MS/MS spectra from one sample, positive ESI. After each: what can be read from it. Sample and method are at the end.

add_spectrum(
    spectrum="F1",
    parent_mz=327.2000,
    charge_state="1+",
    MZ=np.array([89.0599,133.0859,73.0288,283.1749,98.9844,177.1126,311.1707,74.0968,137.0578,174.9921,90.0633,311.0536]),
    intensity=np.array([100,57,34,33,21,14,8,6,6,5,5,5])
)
C14H30O8, seen as [M+H]+; assigned to heptaethylene glycol, OCCOCCOCCOCCOCCOCCOCCO. Retention time: 1.9 min.
Fragment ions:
- 73.0288 C3H5O2+
- 89.0599 C4H9O2+
- 133.0859 C6H13O3+
- 177.1126 C8H17O4+
- 283.1749 C12H27O7+
- 311.1707 C13H27O8+
Ranked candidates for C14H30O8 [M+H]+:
- heptaethylene glycol, OCCOCCOCCOCCOCCOCCOCCO, p=0.96
- not listed, p=0.04

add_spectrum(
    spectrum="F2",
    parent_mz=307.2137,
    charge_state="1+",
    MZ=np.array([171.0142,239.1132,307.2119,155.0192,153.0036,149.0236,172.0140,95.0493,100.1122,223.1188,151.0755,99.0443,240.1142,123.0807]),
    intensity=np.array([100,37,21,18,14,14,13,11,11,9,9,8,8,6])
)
Unknown. Retention time: 2.6 min.

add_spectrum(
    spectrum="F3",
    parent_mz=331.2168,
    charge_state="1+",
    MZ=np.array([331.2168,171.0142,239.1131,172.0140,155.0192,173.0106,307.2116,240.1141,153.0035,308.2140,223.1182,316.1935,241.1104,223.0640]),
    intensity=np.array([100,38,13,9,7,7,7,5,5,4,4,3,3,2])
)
Unknown. Retention time: 3.5 min.

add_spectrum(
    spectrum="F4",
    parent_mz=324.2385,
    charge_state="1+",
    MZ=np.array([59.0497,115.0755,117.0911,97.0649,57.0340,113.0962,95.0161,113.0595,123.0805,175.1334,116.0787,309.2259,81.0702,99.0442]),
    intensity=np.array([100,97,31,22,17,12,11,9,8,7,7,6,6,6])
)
C15H34NO6+; most likely C15H30O6 as [M+NH4]+. No structure assigned. Retention time: 2.9 min.
Fragment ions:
- 57.0340 C3H5O+
- 59.0497 C3H7O+
- 81.0702 C6H9+
- 97.0649 C6H9O+
- 99.0442 C5H7O2+
- 113.0595 C6H9O2+
- 113.0962 C7H13O+
- 115.0755 C6H11O2+
- 117.0911 C6H13O2+
- 123.0805 C8H11O+
- 175.1334 C9H19O3+

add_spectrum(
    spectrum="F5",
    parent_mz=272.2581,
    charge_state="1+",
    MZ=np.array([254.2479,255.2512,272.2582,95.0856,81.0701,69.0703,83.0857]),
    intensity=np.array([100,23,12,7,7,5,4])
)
C16H34NO2+; most likely C16H33NO2 as [M+H]+. No structure assigned. Retention time: 3.4 min.
Fragment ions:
- 69.0703 C5H9+
- 81.0701 C6H9+
- 83.0857 C6H11+
- 95.0856 C7H11+
- 254.2479 C16H32NO+
- 272.2582 C16H34NO2+ (precursor)

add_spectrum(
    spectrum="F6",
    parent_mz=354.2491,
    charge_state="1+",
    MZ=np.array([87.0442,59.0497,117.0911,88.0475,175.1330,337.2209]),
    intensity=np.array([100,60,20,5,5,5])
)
C16H36NO7+; most likely C16H32O7 as [M+NH4]+. No structure assigned. Retention time: 3.6 min.
Fragment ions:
- 59.0497 C3H7O+
- 87.0442 C4H7O2+
- 117.0911 C6H13O2+
- 175.1330 C9H19O3+
- 337.2209 C16H33O7+
Ranked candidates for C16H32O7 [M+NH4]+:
- CC(O)COC(C)COC(C)COC(C)COC(C)COC=O (in silico), p=0.11
- CC(COC(C)COC(C)COC(C)COC(C)CO)OC=O (in silico), p=0.05
- not listed, p=0.84

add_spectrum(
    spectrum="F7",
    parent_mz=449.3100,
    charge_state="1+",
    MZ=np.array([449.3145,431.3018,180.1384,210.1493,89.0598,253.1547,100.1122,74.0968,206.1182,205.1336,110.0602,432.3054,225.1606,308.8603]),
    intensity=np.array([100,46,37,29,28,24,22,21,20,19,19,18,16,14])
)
The ion is C24H41N4O4+. Retention time: 3.1 min.
Fragment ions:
- 74.0968 C4H12N+
- 100.1122 C6H14N+
- 110.0602 C6H8NO+
- 180.1384 C11H18NO+
- 205.1336 C12H17N2O+
- 206.1182 C12H16NO2+
- 210.1493 C12H20NO2+
- 225.1606 C12H21N2O2+
- 253.1547 C13H21N2O3+
- 431.3018 C24H39N4O3+
- 449.3145 C24H41N4O4+ (precursor)

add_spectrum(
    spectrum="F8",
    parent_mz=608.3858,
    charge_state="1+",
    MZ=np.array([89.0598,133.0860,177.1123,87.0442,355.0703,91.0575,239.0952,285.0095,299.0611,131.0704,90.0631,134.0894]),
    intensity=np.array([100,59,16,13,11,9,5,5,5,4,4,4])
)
Tentative: HO-PEG13-OH (C26H54O14, [M+NH4]+), OCCOCCOCCOCCOCCOCCOCCOCCOCCOCCOCCOCCOCCO, or a close isomer. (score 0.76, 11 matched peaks). Retention time: 2.7 min.
Fragment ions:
- 87.0442 C4H7O2+
- 89.0598 C4H9O2+
- 133.0860 C6H13O3+
- 177.1123 C8H17O4+

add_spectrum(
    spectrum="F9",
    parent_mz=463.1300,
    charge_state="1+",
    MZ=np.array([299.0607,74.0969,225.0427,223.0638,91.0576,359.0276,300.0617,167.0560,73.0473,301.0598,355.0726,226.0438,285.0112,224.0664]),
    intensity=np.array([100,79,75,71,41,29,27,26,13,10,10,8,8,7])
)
The ion is C23H22F3N2O3S+. Retention time: 1.3 min.
Fragment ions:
- 74.0969 C4H12N+
- 91.0576 C4H11S+

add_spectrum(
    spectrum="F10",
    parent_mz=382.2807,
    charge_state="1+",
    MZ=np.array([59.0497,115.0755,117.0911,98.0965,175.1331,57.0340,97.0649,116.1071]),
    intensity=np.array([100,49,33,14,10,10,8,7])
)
C18H40NO7+; most likely C18H36O7 as [M+NH4]+. No structure assigned. Retention time: 3.5 min.
Fragment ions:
- 57.0340 C3H5O+
- 59.0497 C3H7O+
- 97.0649 C6H9O+
- 115.0755 C6H11O2+
- 117.0911 C6H13O2+
- 175.1331 C9H19O3+

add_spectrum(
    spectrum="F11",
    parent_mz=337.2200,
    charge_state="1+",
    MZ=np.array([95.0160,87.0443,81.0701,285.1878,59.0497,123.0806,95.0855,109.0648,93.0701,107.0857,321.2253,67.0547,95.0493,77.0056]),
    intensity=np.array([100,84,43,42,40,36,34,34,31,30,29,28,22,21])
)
Level 4: C20H33O2S+. Retention time: 3.5 min.
Fragment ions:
- 59.0497 C3H7O+
- 67.0547 C5H7+
- 77.0056 C2H5OS+
- 81.0701 C6H9+
- 87.0443 C4H7O2+
- 93.0701 C7H9+
- 95.0160 C2H7O2S+
- 95.0493 C6H7O+
- 95.0855 C7H11+
- 107.0857 C8H11+
- 109.0648 C7H9O+
- 123.0806 C8H11O+
- 285.1878 C16H29O2S+

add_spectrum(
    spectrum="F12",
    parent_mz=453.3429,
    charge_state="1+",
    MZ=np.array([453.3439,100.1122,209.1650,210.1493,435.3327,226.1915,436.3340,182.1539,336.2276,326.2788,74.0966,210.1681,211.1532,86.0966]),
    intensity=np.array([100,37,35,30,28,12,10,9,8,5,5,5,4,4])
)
The ion is C24H45N4O4+. Retention time: 2.9 min.
Fragment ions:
- 74.0966 C4H12N+
- 86.0966 C5H12N+
- 100.1122 C6H14N+
- 182.1539 C11H20NO+
- 209.1650 C12H21N2O+
- 210.1493 C12H20NO2+
- 226.1915 C12H24N3O+
- 326.2788 C18H36N3O2+
- 336.2276 C18H30N3O3+
- 435.3327 C24H43N4O3+
- 453.3439 C24H45N4O4+ (precursor)

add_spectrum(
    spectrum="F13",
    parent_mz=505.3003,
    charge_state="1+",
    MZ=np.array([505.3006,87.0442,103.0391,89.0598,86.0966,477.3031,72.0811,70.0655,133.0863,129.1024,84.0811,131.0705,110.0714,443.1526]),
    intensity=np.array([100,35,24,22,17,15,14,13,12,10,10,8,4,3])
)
The ion is C24H42N4NaO6+. Another ion of the same compound would help confirm this. Retention time: 2.5 min.
Fragment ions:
- 70.0655 C4H8N+
- 72.0811 C4H10N+
- 84.0811 C5H10N+
- 86.0966 C5H12N+
- 87.0442 C4H7O2+
- 103.0391 C4H7O3+
- 110.0714 C5H8N3+
- 129.1024 C6H13N2O+
- 131.0705 C6H11O3+
- 477.3031 C23H42N4NaO5+
- 505.3006 C24H42N4NaO6+ (precursor)

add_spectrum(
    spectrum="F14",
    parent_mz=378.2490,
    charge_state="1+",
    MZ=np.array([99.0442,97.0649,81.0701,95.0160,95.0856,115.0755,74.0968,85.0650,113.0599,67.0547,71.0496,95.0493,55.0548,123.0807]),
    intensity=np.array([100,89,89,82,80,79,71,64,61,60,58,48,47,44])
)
The ion is C18H36NO7+. Retention time: 3.6 min.
Fragment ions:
- 55.0548 C4H7+
- 67.0547 C5H7+
- 71.0496 C4H7O+
- 81.0701 C6H9+
- 85.0650 C5H9O+
- 95.0493 C6H7O+
- 95.0856 C7H11+
- 97.0649 C6H9O+
- 99.0442 C5H7O2+
- 113.0599 C6H9O2+
- 115.0755 C6H11O2+
- 123.0807 C8H11O+

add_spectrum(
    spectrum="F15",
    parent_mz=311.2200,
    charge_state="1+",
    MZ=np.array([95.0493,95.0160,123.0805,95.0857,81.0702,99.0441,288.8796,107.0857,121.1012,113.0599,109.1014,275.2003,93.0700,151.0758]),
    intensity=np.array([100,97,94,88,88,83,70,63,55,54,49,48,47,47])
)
The ion is C18H31O4+. Retention time: 3.6 min.
Fragment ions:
- 81.0702 C6H9+
- 93.0700 C7H9+
- 95.0493 C6H7O+
- 95.0857 C7H11+
- 99.0441 C5H7O2+
- 107.0857 C8H11+
- 109.1014 C8H13+
- 113.0599 C6H9O2+
- 121.1012 C9H13+
- 123.0805 C8H11O+
- 151.0758 C9H11O2+
- 275.2003 C18H27O2+
Ranked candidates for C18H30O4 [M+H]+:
- Sterebin A, CC(=O)C=CC1C(C)(O)C(O)C(O)C2C(C)(C)CCCC21C, p=0.24
- not listed, p=0.76

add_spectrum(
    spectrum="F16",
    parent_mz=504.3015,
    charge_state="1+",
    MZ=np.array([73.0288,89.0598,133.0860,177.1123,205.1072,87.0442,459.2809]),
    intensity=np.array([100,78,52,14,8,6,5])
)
Level 3: related to the [M+NH4]+ ion of undecaethylene glycol, OCCOCCOCCOCCOCCOCCOCCOCCOCCOCCOCCO, with -CH4 (-16.0313 Da). Ion C21H46NO12+, neutral C21H42O12. The scaffold is a hypothesis. Retention time: 2.7 min.
Fragment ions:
- 73.0288 C3H5O2+
- 87.0442 C4H7O2+
- 89.0598 C4H9O2+
- 133.0860 C6H13O3+
- 177.1123 C8H17O4+
- 205.1072 C9H17O5+

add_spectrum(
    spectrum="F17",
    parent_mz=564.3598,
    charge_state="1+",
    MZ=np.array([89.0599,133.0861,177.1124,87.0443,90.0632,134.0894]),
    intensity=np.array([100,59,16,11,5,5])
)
Level 2: dodecaethylene glycol | C24H50O13 | [M+NH4]+ | C(O)COCCOCCOCCOCCOCCOCCOCCOCCOCCOCCOCCO. Retention time: 2.6 min.
Fragment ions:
- 87.0443 C4H7O2+
- 89.0599 C4H9O2+
- 133.0861 C6H13O3+
- 177.1124 C8H17O4+

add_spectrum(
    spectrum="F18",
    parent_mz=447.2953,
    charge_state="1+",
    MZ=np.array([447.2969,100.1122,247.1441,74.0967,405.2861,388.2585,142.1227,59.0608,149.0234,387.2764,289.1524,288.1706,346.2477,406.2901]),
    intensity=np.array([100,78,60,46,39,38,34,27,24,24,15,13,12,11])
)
C24H39N4O4+; most likely C24H38N4O4 as [M+H]+. No structure assigned. Retention time: 3.1 min.
Fragment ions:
- 59.0608 C2H7N2+
- 74.0967 C4H12N+
- 100.1122 C6H14N+
- 142.1227 C8H16NO+
- 149.0234 C8H5O3+
- 247.1441 C14H19N2O2+
- 288.1706 C16H22N3O2+
- 346.2477 C20H32N3O2+
- 387.2764 C22H35N4O2+
- 388.2585 C22H34N3O3+
- 405.2861 C22H37N4O3+
- 447.2969 C24H39N4O4+ (precursor)

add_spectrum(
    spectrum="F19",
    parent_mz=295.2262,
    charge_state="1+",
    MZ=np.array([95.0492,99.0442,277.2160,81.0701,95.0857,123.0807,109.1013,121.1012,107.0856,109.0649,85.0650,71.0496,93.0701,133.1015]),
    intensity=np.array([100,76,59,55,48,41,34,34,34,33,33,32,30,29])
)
The ion is C18H31O3+. Retention time: 3.4 min.
Fragment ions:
- 71.0496 C4H7O+
- 81.0701 C6H9+
- 85.0650 C5H9O+
- 93.0701 C7H9+
- 95.0492 C6H7O+
- 95.0857 C7H11+
- 99.0442 C5H7O2+
- 107.0856 C8H11+
- 109.0649 C7H9O+
- 109.1013 C8H13+
- 121.1012 C9H13+
- 123.0807 C8H11O+
- 133.1015 C10H13+
- 277.2160 C18H29O2+

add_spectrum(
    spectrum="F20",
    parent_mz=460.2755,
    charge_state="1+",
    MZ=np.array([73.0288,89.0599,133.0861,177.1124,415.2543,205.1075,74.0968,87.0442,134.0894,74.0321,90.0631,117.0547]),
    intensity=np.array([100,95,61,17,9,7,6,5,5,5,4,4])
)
C19H42NO11+; most likely C19H38O11 as [M+NH4]+. No structure assigned. Class: Carboxylic acids and derivatives. Retention time: 2.6 min.
Fragment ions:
- 73.0288 C3H5O2+
- 87.0442 C4H7O2+
- 89.0599 C4H9O2+
- 117.0547 C5H9O3+
- 133.0861 C6H13O3+
- 177.1124 C8H17O4+
- 205.1075 C9H17O5+
- 415.2543 C18H39O10+
Ranked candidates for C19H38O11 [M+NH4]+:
- O=COCCOCCOCCOCCOCCOCCOCCOCCOCCO (in silico), p=0.21
- not listed, p=0.79

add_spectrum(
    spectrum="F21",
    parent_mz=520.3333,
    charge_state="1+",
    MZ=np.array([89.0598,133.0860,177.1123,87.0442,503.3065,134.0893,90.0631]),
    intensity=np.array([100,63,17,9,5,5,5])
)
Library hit: undecaethylene glycol; C22H46O12; [M+NH4]+; OCCOCCOCCOCCOCCOCCOCCOCCOCCOCCOCCO. Retention time: 2.5 min.
Fragment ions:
- 87.0442 C4H7O2+
- 89.0598 C4H9O2+
- 133.0860 C6H13O3+
- 177.1123 C8H17O4+
- 503.3065 C22H47O12+

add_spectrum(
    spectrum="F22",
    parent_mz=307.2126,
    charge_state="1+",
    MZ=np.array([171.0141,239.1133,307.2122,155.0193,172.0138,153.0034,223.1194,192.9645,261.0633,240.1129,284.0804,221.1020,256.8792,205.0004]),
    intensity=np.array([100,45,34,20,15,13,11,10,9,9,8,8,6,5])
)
No confident match or formula. Retention time: 1.7 min.

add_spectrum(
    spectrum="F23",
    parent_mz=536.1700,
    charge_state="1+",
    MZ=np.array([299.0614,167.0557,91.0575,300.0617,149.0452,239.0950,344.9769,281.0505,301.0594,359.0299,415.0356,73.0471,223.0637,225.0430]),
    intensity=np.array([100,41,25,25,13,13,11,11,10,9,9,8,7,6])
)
Not annotated. Retention time: 1.0 min.

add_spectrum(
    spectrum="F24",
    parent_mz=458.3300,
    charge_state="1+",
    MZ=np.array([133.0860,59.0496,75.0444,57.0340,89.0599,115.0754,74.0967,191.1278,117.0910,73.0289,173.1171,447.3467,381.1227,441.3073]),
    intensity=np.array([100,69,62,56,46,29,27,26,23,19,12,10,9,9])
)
The ion is C21H48NO9+. Retention time: 3.3 min.
Fragment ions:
- 57.0340 C3H5O+
- 59.0496 C3H7O+
- 73.0289 C3H5O2+
- 75.0444 C3H7O2+
- 89.0599 C4H9O2+
- 115.0754 C6H11O2+
- 117.0910 C6H13O2+
- 133.0860 C6H13O3+
- 173.1171 C9H17O3+
- 191.1278 C9H19O4+
- 441.3073 C21H45O9+

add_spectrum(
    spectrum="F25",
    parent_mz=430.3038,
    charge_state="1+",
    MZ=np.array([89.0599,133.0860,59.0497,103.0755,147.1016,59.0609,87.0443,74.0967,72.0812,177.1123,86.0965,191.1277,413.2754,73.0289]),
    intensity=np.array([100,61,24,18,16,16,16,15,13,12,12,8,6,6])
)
C19H44NO9+; most likely C19H40O9 as [M+NH4]+. No structure assigned. Retention time: 2.8 min.
Fragment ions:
- 59.0497 C3H7O+
- 73.0289 C3H5O2+
- 87.0443 C4H7O2+
- 89.0599 C4H9O2+
- 103.0755 C5H11O2+
- 133.0860 C6H13O3+
- 147.1016 C7H15O3+
- 177.1123 C8H17O4+
- 191.1277 C9H19O4+
- 413.2754 C19H41O9+

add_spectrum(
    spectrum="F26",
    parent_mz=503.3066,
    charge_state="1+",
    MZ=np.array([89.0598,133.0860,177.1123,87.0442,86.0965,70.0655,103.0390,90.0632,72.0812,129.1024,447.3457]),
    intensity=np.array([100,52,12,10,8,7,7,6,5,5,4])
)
Putatively undecaethylene glycol (C22H46O12, [M+H]+): OCCOCCOCCOCCOCCOCCOCCOCCOCCOCCOCCO. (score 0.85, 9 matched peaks). Retention time: 2.5 min.
Fragment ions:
- 87.0442 C4H7O2+
- 89.0598 C4H9O2+
- 133.0860 C6H13O3+
- 177.1123 C8H17O4+

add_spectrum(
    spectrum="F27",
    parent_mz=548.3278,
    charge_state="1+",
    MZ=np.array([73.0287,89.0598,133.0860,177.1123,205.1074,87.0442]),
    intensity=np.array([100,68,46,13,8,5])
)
C23H50NO13+; most likely C23H46O13 as [M+NH4]+. No structure assigned. Retention time: 2.8 min.
Fragment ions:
- 73.0287 C3H5O2+
- 87.0442 C4H7O2+
- 89.0598 C4H9O2+
- 133.0860 C6H13O3+
- 177.1123 C8H17O4+
- 205.1074 C9H17O5+
Ranked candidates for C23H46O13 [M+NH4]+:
- O=COCCOCCOCCOCCOCCOCCOCCOCCOCCOCCOCCO (in silico), p=0.20
- not listed, p=0.80

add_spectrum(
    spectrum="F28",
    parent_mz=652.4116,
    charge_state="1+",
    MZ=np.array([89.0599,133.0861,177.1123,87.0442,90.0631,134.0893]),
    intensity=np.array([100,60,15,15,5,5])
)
Level 3: C28H58O15 | [M+NH4]+ | HO-PEG14-OH or isomer | OCCOCCOCCOCCOCCOCCOCCOCCOCCOCCOCCOCCOCCOCCO. Retention time: 2.7 min.
Fragment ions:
- 87.0442 C4H7O2+
- 89.0599 C4H9O2+
- 133.0861 C6H13O3+
- 177.1123 C8H17O4+

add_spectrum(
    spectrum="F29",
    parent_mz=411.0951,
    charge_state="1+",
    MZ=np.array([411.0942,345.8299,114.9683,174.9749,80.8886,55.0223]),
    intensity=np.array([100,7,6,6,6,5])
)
Unknown. Retention time: 0.8 min.

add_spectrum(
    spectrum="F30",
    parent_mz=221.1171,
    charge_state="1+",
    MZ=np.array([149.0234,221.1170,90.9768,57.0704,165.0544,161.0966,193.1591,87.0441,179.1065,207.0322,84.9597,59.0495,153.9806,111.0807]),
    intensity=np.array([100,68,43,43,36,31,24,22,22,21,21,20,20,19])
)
The ion is C13H17O3+. Retention time: 1.4 min.
Fragment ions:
- 57.0704 C4H9+
- 59.0495 C3H7O+
- 87.0441 C4H7O2+
- 111.0807 C7H11O+
- 149.0234 C8H5O3+
- 161.0966 C11H13O+
- 165.0544 C9H9O3+
- 179.1065 C11H15O2+
- 221.1170 C13H17O3+ (precursor)

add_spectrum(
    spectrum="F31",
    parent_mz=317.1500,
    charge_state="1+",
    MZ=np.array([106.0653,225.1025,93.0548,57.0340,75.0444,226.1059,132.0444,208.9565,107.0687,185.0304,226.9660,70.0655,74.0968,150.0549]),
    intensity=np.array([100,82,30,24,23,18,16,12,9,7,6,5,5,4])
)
C17H21N2O4+; most likely C17H20N2O4 as [M+H]+. No structure assigned. Retention time: 2.3 min.
Fragment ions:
- 57.0340 C3H5O+
- 70.0655 C4H8N+
- 74.0968 C4H12N+
- 75.0444 C3H7O2+
- 93.0548 C3H9O3+
- 106.0653 C7H8N+
- 132.0444 C8H6NO+
- 150.0549 C8H8NO2+
- 225.1025 C14H13N2O+

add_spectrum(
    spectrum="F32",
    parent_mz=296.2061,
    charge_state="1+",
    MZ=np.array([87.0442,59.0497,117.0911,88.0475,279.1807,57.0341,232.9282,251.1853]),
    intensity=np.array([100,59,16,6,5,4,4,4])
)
C13H30NO6+; most likely C13H26O6 as [M+NH4]+. No structure assigned. Retention time: 2.9 min.
Fragment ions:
- 57.0341 C3H5O+
- 59.0497 C3H7O+
- 87.0442 C4H7O2+
- 117.0911 C6H13O2+
- 251.1853 C12H27O5+
- 279.1807 C13H27O6+
Ranked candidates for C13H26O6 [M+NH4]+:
- CC(COC(C)COC(C)COC(C)CO)OC=O (in silico), p=0.09
- CC(O)COC(C)COC(C)COC(C)COC=O (in silico), p=0.06
- not listed, p=0.85

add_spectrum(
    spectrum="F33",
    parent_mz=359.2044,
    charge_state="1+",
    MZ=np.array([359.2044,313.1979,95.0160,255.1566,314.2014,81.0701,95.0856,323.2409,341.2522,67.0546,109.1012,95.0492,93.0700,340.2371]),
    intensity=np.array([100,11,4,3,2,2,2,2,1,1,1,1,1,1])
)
C16H32NaO7+; most likely C16H32O7 as [M+Na]+. No structure assigned. Another ion of the same compound would help confirm this. Retention time: 3.6 min.
Fragment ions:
- 67.0546 C5H7+
- 81.0701 C6H9+
- 93.0700 C7H9+
- 95.0492 C6H7O+
- 95.0856 C7H11+
- 109.1012 C8H13+
- 255.1566 C12H24NaO4+
- 313.1979 C15H30NaO5+
- 359.2044 C16H32NaO7+ (precursor)

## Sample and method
Instrument: Q Exactive
Preparation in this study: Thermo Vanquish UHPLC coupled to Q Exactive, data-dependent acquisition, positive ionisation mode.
Method: Q Exactive, Vanquish, DDA, positive mode
Dataset: cyclic peptide 94NPD2 - positive mode
Accession: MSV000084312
